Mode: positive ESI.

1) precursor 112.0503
strong (>30%): 95.024 [C4H3N2O+ (NH3 lost)] 112.051 [C4H6N3O+ precursor]
medium (5-30%): 67.030 [C3H3N2+ (CH3NO lost)] 68.982 69.045 [C3H5N2+ (HNCO lost)] 70.065 72.937 80.049 93.057 94.040 [C4H4N3+ (H2O lost)] 95.061 98.987 99.949 110.060
Assignment: Likely formula C4H5N3O ([M+H]+, ion C4H6N3O+). (p = 0.98). Elutes at 141 s.
Possible structures for C4H5N3O [M+H]+ (probability): Cytosine, N=c1ccnc(O)[nH]1: 10%; other: 90%

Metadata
Organism or sample type: Pseudomonas fluorescens
Mass spectrometer: maXis
Preparation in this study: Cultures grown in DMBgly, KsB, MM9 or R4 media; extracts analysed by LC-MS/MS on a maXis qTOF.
Strain: Pf0-1 LK194 Gac+
Medium: DMBgly
Data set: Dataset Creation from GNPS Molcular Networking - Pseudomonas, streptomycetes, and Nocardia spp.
